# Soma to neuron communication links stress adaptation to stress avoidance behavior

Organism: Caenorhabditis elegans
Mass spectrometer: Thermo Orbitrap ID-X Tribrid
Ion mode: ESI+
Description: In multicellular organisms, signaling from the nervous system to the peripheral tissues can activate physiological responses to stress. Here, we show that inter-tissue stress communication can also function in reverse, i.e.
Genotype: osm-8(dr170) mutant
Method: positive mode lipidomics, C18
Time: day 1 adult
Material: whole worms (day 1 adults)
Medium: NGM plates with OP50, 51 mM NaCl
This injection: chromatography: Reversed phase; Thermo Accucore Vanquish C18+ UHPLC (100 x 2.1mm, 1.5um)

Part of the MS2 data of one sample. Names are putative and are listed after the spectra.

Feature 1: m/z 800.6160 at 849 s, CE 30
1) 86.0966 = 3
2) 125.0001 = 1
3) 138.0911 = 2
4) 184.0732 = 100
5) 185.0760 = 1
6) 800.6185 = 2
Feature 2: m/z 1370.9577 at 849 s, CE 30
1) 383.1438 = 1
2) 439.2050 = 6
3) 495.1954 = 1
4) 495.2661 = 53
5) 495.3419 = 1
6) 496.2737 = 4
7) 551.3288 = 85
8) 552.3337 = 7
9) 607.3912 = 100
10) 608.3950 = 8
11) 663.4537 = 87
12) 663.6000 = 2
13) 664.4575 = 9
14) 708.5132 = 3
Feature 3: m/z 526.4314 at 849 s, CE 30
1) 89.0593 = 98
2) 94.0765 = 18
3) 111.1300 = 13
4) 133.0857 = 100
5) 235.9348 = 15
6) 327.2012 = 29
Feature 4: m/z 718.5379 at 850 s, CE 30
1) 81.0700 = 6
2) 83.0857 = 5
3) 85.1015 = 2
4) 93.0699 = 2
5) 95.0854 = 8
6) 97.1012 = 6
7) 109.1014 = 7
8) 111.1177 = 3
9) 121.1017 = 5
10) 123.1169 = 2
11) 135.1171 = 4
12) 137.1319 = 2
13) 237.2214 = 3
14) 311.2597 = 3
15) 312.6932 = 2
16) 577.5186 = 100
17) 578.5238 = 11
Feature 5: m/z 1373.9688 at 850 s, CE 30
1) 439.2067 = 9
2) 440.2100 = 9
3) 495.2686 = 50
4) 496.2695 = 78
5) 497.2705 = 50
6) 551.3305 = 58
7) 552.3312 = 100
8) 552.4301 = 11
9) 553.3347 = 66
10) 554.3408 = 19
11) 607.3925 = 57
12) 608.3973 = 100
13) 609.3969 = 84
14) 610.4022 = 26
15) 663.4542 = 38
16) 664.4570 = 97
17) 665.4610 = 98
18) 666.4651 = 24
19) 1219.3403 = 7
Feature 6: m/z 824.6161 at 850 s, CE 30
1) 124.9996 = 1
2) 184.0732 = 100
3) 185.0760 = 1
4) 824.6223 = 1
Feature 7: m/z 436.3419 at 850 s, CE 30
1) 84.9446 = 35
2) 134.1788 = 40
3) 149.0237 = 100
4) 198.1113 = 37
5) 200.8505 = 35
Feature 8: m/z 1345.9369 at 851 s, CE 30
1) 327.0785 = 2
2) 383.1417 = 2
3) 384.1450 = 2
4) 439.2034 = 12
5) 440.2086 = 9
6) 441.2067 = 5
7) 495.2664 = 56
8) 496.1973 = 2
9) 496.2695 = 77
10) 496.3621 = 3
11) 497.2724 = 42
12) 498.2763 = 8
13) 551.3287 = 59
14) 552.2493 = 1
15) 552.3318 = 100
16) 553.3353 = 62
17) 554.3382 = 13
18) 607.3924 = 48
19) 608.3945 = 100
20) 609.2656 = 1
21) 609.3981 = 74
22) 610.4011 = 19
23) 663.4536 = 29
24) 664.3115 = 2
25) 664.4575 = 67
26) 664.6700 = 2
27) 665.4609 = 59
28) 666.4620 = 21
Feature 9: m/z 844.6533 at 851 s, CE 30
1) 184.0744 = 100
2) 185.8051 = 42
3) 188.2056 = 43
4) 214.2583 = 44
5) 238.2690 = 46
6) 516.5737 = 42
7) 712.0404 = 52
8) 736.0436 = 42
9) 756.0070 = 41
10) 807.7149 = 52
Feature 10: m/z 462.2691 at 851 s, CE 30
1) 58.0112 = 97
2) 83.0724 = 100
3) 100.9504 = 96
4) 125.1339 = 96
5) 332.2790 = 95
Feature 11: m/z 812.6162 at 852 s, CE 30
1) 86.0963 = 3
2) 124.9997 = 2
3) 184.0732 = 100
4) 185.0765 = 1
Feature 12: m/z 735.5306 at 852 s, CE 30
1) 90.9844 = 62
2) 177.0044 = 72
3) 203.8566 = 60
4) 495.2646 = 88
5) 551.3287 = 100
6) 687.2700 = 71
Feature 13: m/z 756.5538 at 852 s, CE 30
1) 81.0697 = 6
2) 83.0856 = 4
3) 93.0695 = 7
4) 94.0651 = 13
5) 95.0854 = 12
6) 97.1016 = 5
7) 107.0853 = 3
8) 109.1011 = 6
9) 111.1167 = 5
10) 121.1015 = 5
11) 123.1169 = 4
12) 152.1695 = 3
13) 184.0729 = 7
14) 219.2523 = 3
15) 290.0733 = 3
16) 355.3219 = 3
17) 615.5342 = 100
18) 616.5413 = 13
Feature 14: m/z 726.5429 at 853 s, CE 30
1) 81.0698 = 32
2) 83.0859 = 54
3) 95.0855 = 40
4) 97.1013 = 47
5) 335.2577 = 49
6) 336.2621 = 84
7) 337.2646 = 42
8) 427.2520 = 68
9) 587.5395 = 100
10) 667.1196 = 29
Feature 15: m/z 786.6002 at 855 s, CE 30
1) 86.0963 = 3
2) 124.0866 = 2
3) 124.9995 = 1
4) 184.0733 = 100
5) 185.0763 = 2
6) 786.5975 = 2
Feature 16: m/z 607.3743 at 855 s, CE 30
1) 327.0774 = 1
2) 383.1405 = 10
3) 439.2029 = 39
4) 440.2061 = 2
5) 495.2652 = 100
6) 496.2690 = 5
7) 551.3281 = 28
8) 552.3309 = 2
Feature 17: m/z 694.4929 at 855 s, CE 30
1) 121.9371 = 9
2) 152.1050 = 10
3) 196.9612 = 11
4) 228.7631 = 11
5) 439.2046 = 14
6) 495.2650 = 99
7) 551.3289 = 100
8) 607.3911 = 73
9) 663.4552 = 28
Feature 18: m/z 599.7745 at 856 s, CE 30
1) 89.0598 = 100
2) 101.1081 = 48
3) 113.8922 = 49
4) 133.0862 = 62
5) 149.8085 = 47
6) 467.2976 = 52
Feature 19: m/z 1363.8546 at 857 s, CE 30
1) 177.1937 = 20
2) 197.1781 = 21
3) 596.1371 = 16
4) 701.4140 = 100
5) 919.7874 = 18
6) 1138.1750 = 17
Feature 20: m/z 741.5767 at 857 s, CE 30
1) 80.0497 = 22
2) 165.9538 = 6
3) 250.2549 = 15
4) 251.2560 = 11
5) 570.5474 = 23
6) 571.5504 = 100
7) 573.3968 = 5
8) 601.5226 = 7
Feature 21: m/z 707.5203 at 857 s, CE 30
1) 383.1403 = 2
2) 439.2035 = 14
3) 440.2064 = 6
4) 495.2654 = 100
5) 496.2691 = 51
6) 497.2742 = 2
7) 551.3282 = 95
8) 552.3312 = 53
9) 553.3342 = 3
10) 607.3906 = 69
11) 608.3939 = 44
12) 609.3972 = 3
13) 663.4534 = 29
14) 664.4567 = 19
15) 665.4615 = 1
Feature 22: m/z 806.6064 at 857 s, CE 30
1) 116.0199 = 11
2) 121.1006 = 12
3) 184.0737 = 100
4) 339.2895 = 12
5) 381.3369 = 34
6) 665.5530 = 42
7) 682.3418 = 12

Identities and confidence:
1 (800.6160): Ion formula C45H87NO8P+; adduct and structure open.
Assigned peaks: 800.6185: C45H87NO8P+ precursor | 184.0732: C5H15NO4P+
2 (1370.9577): Unknown.
3 (526.4314): C27H60NO8+; most likely C27H56O8 as [M+NH4]+. No structure assigned.
Assigned peaks: 327.2012: C14H31O8+ loss of C13H29N
Structure candidates for C27H56O8 [M+NH4]+, most likely first: CCCCCCCCCCCCCOCCOCCOCCOCCOCCOCCOCCO 19% | CCCCCCCCCCCC(C)OCCOCCOCCOCCOCCOCCOCCO (in silico) 10% | something else 71%
4 (718.5379): Lipid: PE 34:1 (C39H76NO8P, [M+H]+).
Assigned peaks: 577.5186: C37H69O4+ loss of C2H8NO4P | 121.1017: C9H13+ | 109.1014: C8H13+ | 97.1012: C7H13+ | 95.0854: C7H11+ | 83.0857: C6H11+ | 81.0700: C6H9+
5 (1373.9688): No confident match or formula.
6 (824.6161): C47H87NO8P+; most likely C47H86NO8P as [M+H]+. No structure assigned. Likely class: Glycerophospholipids.
Assigned peaks: 824.6223: C47H87NO8P+ precursor | 184.0732: C5H15NO4P+
7 (436.3419): Ion formula C26H46NO4+; adduct and structure open. Likely class: Benzene and substituted derivatives.
Assigned peaks: 198.1113: C10H16NO3+ | 149.0237: C8H5O3+
8 (1345.9369): No annotation.
9 (844.6533): Unassigned.
10 (462.2691): Unassigned.
11 (812.6162): Lipid PC 38:3 (C46H86NO8P, [M+H]+); chains and positions are not fixed.
Assigned peaks: 184.0732: C5H15NO4P+
12 (735.5306): Not annotated.
13 (756.5538): Ion formula C42H79NO8P+; adduct and structure open.
Assigned peaks: 616.5413: C36H75NO4P+ loss of C6H4O4 | 615.5342: C40H71O4+ loss of C2H8NO4P | 184.0729: C5H15NO4P+ | 123.1169: C9H15+ | 121.1015: C9H13+ | 111.1167: C8H15+ | 109.1011: C8H13+ | 97.1016: C7H13+ | 95.0854: C7H11+ | 94.0651: C6H8N+ | 93.0695: C7H9+ | 83.0856: C6H11+ | 81.0697: C6H9+
14 (726.5429): Ion formula C41H77NO7P+; adduct and structure open.
Assigned peaks: 587.5395: C39H71O3+ loss of C2H6NO4P | 335.2577: C21H35O3+ | 97.1013: C7H13+ | 95.0855: C7H11+ | 83.0859: C6H11+ | 81.0698: C6H9+
15 (786.6002): PC 36:2, C44H84NO8P, [M+H]+; phosphatidylcholine by its class-specific fragments.
Assigned peaks: 786.5975: C44H85NO8P+ precursor | 184.0733: C5H15NO4P+
16 (607.3743): Unassigned.
17 (694.4929): Unassigned.
18 (599.7745): Unknown.
19 (1363.8546): Not annotated.
20 (741.5767): Unassigned.
21 (707.5203): No annotation.
22 (806.6064): Ion formula C47H85NO7P+; adduct and structure open. Likely class: Glycerophospholipids.
Assigned peaks: 339.2895: C21H39O3+ | 184.0737: C5H15NO4P+ | 121.1006: C9H13+
